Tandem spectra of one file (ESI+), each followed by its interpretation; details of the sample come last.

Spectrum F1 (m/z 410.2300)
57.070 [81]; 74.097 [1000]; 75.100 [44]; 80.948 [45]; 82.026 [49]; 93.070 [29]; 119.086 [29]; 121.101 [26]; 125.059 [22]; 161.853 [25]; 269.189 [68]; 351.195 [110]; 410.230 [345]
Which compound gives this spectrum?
Composition C23H33NNaO4+; not identified further. This ion alone may not settle the call. RT = 410 s.
Peak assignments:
  57.070: C4H9+
  74.097: C4H12N+
  82.026: C2H5NNaO+
  269.189: C17H26NaO+
  351.195: C21H28NaO3+ loss of C2H5NO
  410.230: C23H33NNaO4+ (precursor)

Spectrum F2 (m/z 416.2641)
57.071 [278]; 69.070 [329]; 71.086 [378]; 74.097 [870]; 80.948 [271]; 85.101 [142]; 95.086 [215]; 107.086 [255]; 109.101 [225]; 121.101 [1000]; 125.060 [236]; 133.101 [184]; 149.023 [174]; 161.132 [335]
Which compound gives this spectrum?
Composition C21H38NO7+; not identified further. RT = 434 s.
Peak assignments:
  57.071: C4H9+
  69.070: C5H9+
  71.086: C5H11+
  85.101: C6H13+
  95.086: C7H11+
  107.086: C8H11+
  109.101: C8H13+
  125.060: C7H9O2+
  149.023: C8H5O3+
  161.132: C12H17+

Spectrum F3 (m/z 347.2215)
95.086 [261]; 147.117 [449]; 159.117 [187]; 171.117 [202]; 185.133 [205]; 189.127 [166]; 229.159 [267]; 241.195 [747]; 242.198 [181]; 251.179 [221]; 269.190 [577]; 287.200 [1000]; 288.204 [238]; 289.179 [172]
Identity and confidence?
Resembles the [M+H]+ spectrum of 7beta,18-Dihydroxykaurenolide (C=C1CC23CC1CCC2C1(C)CCCC2(CO)C(=O)OC(C21)C3O, m/z 333.2060); the precursor differs by +CH2. Ion C21H31O4+, neutral C21H30O4. The formula is firmer than the structure. RT = 405 s.
Peak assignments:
  95.086: C7H11+
  147.117: C11H15+
  159.117: C12H15+
  171.117: C13H15+
  185.133: C14H17+
  189.127: C13H17O+
  241.195: C18H25+
  251.179: C19H23+ loss of C2H8O4
  269.190: C19H25O+ loss of C2H6O3
  287.200: C19H27O2+ loss of C2H4O2

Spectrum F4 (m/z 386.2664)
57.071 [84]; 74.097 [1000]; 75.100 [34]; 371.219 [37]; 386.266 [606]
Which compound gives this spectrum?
Composition C22H37NNaO3+; not identified further. This ion alone may not settle the call. RT = 447 s.
Peak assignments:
  57.071: C4H9+
  74.097: C4H12N+
  386.266: C22H37NNaO3+ (precursor)

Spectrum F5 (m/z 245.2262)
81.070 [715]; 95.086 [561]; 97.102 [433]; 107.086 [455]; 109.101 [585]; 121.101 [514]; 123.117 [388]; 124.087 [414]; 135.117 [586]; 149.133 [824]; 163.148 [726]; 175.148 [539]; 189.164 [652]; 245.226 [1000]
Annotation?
Composition C18H29+; not identified further. RT = 461 s.
Peak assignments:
  81.070: C6H9+
  95.086: C7H11+
  97.102: C7H13+
  107.086: C8H11+
  109.101: C8H13+
  123.117: C9H15+
  135.117: C10H15+
  149.133: C11H17+ loss of C7H12
  163.148: C12H19+ loss of C6H10
  175.148: C13H19+ loss of C5H10
  189.164: C14H21+ loss of C4H8
  245.226: C18H29+ (precursor)

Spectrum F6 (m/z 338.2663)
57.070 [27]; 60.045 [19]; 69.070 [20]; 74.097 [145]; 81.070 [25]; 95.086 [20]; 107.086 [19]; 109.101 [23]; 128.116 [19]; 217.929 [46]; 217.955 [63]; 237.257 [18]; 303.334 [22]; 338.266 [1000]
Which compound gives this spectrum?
Composition C18H37NNaO3+; not identified further. This ion alone may not settle the call. RT = 439 s.
Peak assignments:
  57.070: C4H9+
  60.045: C2H6NO+
  69.070: C5H9+
  74.097: C4H12N+
  81.070: C6H9+
  95.086: C7H11+
  107.086: C8H11+
  109.101: C8H13+
  237.257: C17H33+
  338.266: C18H37NNaO3+ (precursor)

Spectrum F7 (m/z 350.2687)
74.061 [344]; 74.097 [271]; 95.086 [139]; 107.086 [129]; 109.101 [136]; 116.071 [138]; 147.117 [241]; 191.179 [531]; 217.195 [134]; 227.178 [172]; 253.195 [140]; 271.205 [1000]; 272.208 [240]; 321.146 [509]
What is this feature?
Composition C21H36NO3+; not identified further. RT = 447 s.
Peak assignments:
  95.086: C7H11+
  107.086: C8H11+
  109.101: C8H13+
  147.117: C11H15+
  191.179: C14H23+
  217.195: C16H25+
  253.195: C19H25+ loss of C2H11NO3
  271.205: C19H27O+ loss of C2H9NO2

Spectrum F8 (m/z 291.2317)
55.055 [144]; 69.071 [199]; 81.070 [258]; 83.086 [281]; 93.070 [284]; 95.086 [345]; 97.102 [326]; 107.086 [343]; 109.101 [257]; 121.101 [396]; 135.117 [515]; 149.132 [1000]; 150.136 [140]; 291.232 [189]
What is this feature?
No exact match. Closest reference: FA 18:3;O ([M+H-H2O]+ 277.2162), shifted by +14.0157 (+CH2). That gives C19H31O2+. Suggests one more CH2 (methylated form or homolog). Treat the relationship as a lead only. RT = 460 s.
Peak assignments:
  55.055: C4H7+
  69.071: C5H9+
  81.070: C6H9+
  83.086: C6H11+
  93.070: C7H9+
  95.086: C7H11+
  97.102: C7H13+
  107.086: C8H11+
  109.101: C8H13+
  135.117: C10H15+
  149.132: C11H17+
  291.232: C19H31O2+ (precursor)

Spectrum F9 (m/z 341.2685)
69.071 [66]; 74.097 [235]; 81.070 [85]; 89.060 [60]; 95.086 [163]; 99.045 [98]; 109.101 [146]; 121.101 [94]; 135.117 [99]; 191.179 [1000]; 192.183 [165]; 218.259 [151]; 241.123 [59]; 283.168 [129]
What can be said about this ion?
Likely formula C20H36O4 ([M+H]+, ion C20H37O4+). RT = 455 s.
Peak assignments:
  69.071: C5H9+
  81.070: C6H9+
  95.086: C7H11+
  99.045: C5H7O2+
  109.101: C8H13+
  135.117: C10H15+
  191.179: C14H23+

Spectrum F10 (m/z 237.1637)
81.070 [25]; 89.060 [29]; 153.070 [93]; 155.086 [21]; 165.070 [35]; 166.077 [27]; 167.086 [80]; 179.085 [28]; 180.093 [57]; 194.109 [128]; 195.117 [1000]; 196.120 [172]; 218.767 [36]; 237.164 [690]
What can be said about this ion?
Composition C18H21+; not identified further. RT = 462 s.
Peak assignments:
  153.070: C12H9+ loss of C6H12
  167.086: C13H11+ loss of C5H10
  194.109: C15H14+•
  195.117: C15H15+ loss of C3H6
  237.164: C18H21+ (precursor)

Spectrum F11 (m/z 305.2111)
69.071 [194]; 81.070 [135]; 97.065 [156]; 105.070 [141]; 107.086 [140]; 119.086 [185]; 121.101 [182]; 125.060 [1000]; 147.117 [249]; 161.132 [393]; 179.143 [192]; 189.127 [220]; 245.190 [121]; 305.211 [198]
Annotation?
Composition C19H29O3+; not identified further. RT = 474 s.
Peak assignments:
  69.071: C5H9+
  81.070: C6H9+
  97.065: C6H9O+
  105.070: C8H9+
  107.086: C8H11+
  119.086: C9H11+
  125.060: C7H9O2+
  147.117: C11H15+
  161.132: C12H17+
  179.143: C12H19O+
  189.127: C13H17O+
  245.190: C17H25O+ loss of C2H4O2
  305.211: C19H29O3+ (precursor)

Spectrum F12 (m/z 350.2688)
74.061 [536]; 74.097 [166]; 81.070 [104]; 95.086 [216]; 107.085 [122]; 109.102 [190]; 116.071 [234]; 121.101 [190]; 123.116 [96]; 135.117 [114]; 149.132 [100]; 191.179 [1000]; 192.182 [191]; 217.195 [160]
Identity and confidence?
Likely formula C21H35NO3 ([M+H]+, ion C21H36NO3+). RT = 471 s.
Peak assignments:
  74.061: C3H8NO+
  74.097: C4H12N+
  81.070: C6H9+
  95.086: C7H11+
  107.085: C8H11+
  109.102: C8H13+
  116.071: C5H10NO2+
  123.116: C9H15+
  135.117: C10H15+
  149.132: C11H17+
  191.179: C14H23+
  217.195: C16H25+

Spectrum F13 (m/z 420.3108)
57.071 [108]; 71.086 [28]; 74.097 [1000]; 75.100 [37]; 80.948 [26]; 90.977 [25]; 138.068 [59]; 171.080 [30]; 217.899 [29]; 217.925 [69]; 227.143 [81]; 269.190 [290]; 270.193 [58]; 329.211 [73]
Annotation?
Composition C25H42NO4+; not identified further. RT = 446 s.
Peak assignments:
  57.071: C4H9+
  227.143: C16H19O+

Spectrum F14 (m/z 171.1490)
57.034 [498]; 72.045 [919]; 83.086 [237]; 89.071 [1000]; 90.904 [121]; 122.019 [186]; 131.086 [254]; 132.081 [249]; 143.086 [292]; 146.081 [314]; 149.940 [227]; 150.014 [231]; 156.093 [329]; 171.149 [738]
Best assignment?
Likely formula C9H18N2O ([M+H]+, ion C9H19N2O+). RT = 405 s.
Peak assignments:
  57.034: C3H5O+
  72.045: C3H6NO+ loss of C6H13N
  83.086: C6H11+ loss of C3H8N2O
  89.071: C3H9N2O+ loss of C6H10
  171.149: C9H19N2O+ (precursor)

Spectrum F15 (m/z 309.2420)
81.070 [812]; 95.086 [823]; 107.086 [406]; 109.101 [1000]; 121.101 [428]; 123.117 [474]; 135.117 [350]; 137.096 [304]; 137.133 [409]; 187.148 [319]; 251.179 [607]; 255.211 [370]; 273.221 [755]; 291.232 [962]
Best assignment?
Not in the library, but it fragments like Androstane-3,17-diol (CC12CCC3C(CCC4CC(O)CCC43C)C1CCC2O) offset by +15.9949 = +O. Formula C19H32O3, [M+H]+. Treat the relationship as a lead only. RT = 405 s.
Peak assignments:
  81.070: C6H9+
  95.086: C7H11+
  107.086: C8H11+
  109.101: C8H13+
  123.117: C9H15+
  135.117: C10H15+
  137.096: C9H13O+
  137.133: C10H17+
  273.221: C19H29O+ loss of 2 H2O
  291.232: C19H31O2+ loss of H2O

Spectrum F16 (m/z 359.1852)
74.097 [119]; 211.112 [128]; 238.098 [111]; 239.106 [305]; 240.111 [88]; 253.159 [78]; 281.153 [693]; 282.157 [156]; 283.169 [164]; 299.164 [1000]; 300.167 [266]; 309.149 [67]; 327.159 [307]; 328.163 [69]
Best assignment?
Likely formula C21H26O5 ([M+H]+, ion C21H27O5+). RT = 472 s.
Peak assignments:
  211.112: C15H15O+
  238.098: C16H14O2+•
  239.106: C16H15O2+
  253.159: C18H21O+
  281.153: C19H21O2+ loss of C2H6O3
  299.164: C19H23O3+ loss of C2H4O2
  309.149: C20H21O3+ loss of CH6O2
  327.159: C20H23O4+ loss of CH4O

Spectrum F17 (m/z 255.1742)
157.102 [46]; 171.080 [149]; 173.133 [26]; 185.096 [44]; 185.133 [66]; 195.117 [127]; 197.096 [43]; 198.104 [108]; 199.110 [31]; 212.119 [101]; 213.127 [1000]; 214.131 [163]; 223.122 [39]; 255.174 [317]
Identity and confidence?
Composition C18H23O+; not identified further. RT = 477 s.
Peak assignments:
  157.102: C12H13+ loss of C6H10O
  171.080: C12H11O+ loss of C6H12
  185.096: C13H13O+ loss of C5H10
  185.133: C14H17+ loss of C4H6O
  195.117: C15H15+ loss of C3H8O
  197.096: C14H13O+ loss of C4H10
  198.104: C14H14O+•
  212.119: C15H16O+•
  213.127: C15H17O+ loss of C3H6
  255.174: C18H23O+ (precursor)

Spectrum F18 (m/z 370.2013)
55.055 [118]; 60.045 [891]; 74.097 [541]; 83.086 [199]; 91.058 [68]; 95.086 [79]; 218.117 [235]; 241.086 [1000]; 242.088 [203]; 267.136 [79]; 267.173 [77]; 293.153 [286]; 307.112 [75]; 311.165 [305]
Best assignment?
Composition C22H28NO4+; not identified further. RT = 434 s.
Peak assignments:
  55.055: C4H7+
  60.045: C2H6NO+
  74.097: C4H12N+
  83.086: C6H11+
  95.086: C7H11+
  218.117: C13H16NO2+
  241.086: C15H13O3+
  293.153: C20H21O2+ loss of C2H7NO2
  311.165: C20H23O3+ loss of C2H5NO

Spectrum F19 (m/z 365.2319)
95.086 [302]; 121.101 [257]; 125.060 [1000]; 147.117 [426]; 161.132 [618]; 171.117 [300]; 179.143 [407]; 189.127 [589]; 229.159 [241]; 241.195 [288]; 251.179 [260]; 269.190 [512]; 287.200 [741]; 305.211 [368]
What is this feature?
Composition C21H33O5+; not identified further. RT = 404 s.
Peak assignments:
  95.086: C7H11+
  125.060: C7H9O2+
  147.117: C11H15+
  161.132: C12H17+
  171.117: C13H15+
  179.143: C12H19O+
  189.127: C13H17O+
  229.159: C16H21O+
  241.195: C18H25+
  251.179: C19H23+
  269.190: C19H25O+ loss of C2H8O4
  287.200: C19H27O2+ loss of C2H6O3
  305.211: C19H29O3+ loss of C2H4O2

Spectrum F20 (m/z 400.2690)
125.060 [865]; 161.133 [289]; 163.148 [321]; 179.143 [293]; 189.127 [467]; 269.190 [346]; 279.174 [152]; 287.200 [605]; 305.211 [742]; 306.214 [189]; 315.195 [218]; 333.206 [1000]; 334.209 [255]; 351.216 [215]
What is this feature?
Likely formula C21H34O6 ([M+NH4]+, ion C21H38NO6+). RT = 406 s.
Peak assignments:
  125.060: C7H9O2+
  161.133: C12H17+
  163.148: C12H19+
  179.143: C12H19O+
  189.127: C13H17O+
  269.190: C19H25O+
  287.200: C19H27O2+
  305.211: C19H29O3+ loss of C2H9NO3
  315.195: C20H27O3+ loss of CH11NO3
  333.206: C20H29O4+ loss of CH9NO2
  351.216: C20H31O5+ loss of CH7NO

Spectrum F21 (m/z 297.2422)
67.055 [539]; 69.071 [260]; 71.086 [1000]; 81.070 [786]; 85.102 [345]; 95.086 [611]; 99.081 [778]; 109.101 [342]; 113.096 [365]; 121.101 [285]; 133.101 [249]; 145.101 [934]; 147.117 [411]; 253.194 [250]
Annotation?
Composition C18H33O3+; not identified further. RT = 469 s.
Peak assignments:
  67.055: C5H7+
  69.071: C5H9+
  71.086: C5H11+
  81.070: C6H9+
  85.102: C6H13+
  95.086: C7H11+
  99.081: C6H11O+
  109.101: C8H13+
  113.096: C7H13O+
  145.101: C11H13+
  147.117: C11H15+

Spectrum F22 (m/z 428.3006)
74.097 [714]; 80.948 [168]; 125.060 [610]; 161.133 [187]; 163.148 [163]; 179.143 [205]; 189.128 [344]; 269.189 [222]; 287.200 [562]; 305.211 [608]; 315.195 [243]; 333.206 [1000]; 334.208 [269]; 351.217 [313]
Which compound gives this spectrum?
Composition C23H42NO6+; not identified further. RT = 403 s.
Peak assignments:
  125.060: C7H9O2+
  161.133: C12H17+
  163.148: C12H19+
  179.143: C12H19O+
  189.128: C13H17O+
  315.195: C20H27O3+
  333.206: C20H29O4+ loss of C3H13NO2
  351.217: C20H31O5+ loss of C3H11NO

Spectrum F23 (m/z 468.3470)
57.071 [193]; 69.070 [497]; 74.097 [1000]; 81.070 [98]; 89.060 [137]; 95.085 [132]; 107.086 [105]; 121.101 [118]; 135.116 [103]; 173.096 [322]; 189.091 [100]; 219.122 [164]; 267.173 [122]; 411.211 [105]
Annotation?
Composition C30H46NO3+; not identified further. RT = 488 s.
Peak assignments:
  57.071: C4H9+
  69.070: C5H9+
  81.070: C6H9+
  95.085: C7H11+
  107.086: C8H11+
  135.116: C10H15+
  173.096: C12H13O+
  189.091: C12H13O2+

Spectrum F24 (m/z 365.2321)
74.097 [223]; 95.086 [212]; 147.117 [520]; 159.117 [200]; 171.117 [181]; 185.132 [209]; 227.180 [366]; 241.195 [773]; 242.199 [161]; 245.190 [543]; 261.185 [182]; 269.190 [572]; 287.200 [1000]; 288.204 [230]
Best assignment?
Likely formula C21H32O5 ([M+H]+, ion C21H33O5+). RT = 425 s.
Peak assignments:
  95.086: C7H11+
  147.117: C11H15+
  159.117: C12H15+
  171.117: C13H15+
  185.132: C14H17+
  227.180: C17H23+
  241.195: C18H25+
  245.190: C17H25O+
  261.185: C17H25O2+
  269.190: C19H25O+ loss of C2H8O4
  287.200: C19H27O2+ loss of C2H6O3

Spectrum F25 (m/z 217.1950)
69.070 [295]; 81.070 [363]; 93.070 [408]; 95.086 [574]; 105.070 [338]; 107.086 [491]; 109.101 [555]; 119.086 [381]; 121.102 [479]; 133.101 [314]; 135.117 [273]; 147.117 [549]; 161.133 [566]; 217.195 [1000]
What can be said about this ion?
Composition C16H25+; not identified further. RT = 477 s.
Peak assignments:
  69.070: C5H9+
  81.070: C6H9+
  93.070: C7H9+
  95.086: C7H11+
  105.070: C8H9+
  107.086: C8H11+
  109.101: C8H13+
  119.086: C9H11+ loss of C7H14
  135.117: C10H15+ loss of C6H10
  147.117: C11H15+ loss of C5H10
  161.133: C12H17+ loss of C4H8
  217.195: C16H25+ (precursor)

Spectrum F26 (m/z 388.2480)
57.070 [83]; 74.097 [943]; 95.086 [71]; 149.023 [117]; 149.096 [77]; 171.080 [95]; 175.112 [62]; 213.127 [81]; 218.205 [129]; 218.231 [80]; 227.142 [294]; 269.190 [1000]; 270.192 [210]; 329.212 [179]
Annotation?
Composition C23H34NO4+; not identified further. RT = 411 s.
Peak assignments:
  57.070: C4H9+
  95.086: C7H11+
  149.023: C8H5O3+
  149.096: C10H13O+
  171.080: C12H11O+
  175.112: C12H15O+
  213.127: C15H17O+
  269.190: C19H25O+
  329.212: C21H29O3+ loss of C2H5NO

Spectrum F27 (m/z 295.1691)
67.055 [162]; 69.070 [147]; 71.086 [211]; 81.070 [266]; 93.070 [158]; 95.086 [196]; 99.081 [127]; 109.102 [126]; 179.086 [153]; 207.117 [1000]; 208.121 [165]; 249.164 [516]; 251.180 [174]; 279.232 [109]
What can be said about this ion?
Composition C20H23O2+; not identified further. RT = 468 s.
Peak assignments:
  67.055: C5H7+
  69.070: C5H9+
  71.086: C5H11+
  81.070: C6H9+
  93.070: C7H9+
  95.086: C7H11+
  99.081: C6H11O+
  109.102: C8H13+
  179.086: C14H11+
  207.117: C16H15+ loss of C4H8O2
  249.164: C19H21+ loss of CH2O2
  251.180: C19H23+ loss of CO2

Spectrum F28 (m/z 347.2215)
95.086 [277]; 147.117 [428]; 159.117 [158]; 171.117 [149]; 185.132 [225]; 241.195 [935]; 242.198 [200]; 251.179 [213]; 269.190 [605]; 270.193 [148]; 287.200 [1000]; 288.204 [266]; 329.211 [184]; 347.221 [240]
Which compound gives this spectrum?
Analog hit: Gibberellin A12 | C=C1CC23CC1CCC2C1(C)CCCC(C)(C(=O)O)C1C3C(=O)O | [M+H]+ | delta +14.0157 | +CH2. Ion C21H31O4+, neutral C21H30O4. The scaffold is a hypothesis. RT = 426 s.
Peak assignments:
  95.086: C7H11+
  147.117: C11H15+
  159.117: C12H15+
  171.117: C13H15+
  185.132: C14H17+
  241.195: C18H25+
  269.190: C19H25O+ loss of C2H6O3
  287.200: C19H27O2+ loss of C2H4O2
  347.221: C21H31O4+ (precursor)

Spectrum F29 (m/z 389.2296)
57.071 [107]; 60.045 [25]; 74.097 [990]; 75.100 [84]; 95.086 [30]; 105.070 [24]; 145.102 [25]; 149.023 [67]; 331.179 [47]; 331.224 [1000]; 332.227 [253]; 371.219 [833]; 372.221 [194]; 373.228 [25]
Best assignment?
Likely formula C21H34O5 ([M+Na]+, ion C21H34NaO5+). This ion alone may not settle the call. RT = 451 s.
Peak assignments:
  57.071: C4H9+
  149.023: C8H5O3+
  331.224: C19H32NaO3+ loss of C2H2O2
  371.219: C21H32NaO4+ loss of H2O

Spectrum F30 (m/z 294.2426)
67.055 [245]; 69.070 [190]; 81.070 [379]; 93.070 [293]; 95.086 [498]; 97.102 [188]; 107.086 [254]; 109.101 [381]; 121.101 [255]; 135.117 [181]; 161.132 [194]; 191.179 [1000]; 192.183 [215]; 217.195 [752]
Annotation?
Tentative composition C18H32NO2+. RT = 479 s.
Peak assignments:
  67.055: C5H7+
  69.070: C5H9+
  81.070: C6H9+
  93.070: C7H9+
  95.086: C7H11+
  97.102: C7H13+
  107.086: C8H11+
  109.101: C8H13+
  135.117: C10H15+
  161.132: C12H17+
  191.179: C14H23+
  217.195: C16H25+ loss of C2H7NO2

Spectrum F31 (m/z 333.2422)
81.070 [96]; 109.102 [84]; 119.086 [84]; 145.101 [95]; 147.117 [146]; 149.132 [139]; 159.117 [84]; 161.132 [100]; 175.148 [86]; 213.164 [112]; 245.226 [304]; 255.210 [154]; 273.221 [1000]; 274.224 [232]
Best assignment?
Composition C21H33O3+; not identified further. RT = 460 s.
Peak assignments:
  81.070: C6H9+
  109.102: C8H13+
  119.086: C9H11+
  145.101: C11H13+
  147.117: C11H15+
  149.132: C11H17+
  159.117: C12H15+
  161.132: C12H17+
  175.148: C13H19+
  213.164: C16H21+
  245.226: C18H29+ loss of C3H4O3
  255.210: C19H27+ loss of C2H6O3
  273.221: C19H29O+ loss of C2H4O2

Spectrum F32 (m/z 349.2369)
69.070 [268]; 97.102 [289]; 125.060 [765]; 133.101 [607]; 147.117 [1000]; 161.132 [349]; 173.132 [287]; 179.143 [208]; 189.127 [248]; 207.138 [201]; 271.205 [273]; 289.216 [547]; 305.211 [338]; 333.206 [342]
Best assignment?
Likely formula C21H32O4 ([M+H]+, ion C21H33O4+). RT = 475 s.
Peak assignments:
  69.070: C5H9+
  97.102: C7H13+
  125.060: C7H9O2+
  147.117: C11H15+
  161.132: C12H17+
  173.132: C13H17+
  179.143: C12H19O+
  189.127: C13H17O+
  207.138: C13H19O2+
  271.205: C19H27O+ loss of C2H6O3
  289.216: C19H29O2+ loss of C2H4O2
  305.211: C19H29O3+ loss of C2H4O
  333.206: C20H29O4+ loss of CH4

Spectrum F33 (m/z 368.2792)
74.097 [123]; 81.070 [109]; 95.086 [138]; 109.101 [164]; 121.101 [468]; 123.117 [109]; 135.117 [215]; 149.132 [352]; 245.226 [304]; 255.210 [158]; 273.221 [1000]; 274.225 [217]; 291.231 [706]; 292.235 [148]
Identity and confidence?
Composition C21H38NO4+; not identified further. RT = 460 s.
Peak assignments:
  81.070: C6H9+
  95.086: C7H11+
  109.101: C8H13+
  123.117: C9H15+
  135.117: C10H15+
  149.132: C11H17+
  245.226: C18H29+
  255.210: C19H27+
  273.221: C19H29O+ loss of C2H9NO3
  291.231: C19H31O2+ loss of C2H7NO2

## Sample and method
Source given for the study: environmental samples
MS platform: Q Exactive HF
Preparation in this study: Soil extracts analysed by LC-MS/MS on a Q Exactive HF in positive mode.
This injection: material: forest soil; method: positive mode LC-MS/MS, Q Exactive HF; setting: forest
Study: Tuebingen Forest Soil Meta-Metabolome
Repository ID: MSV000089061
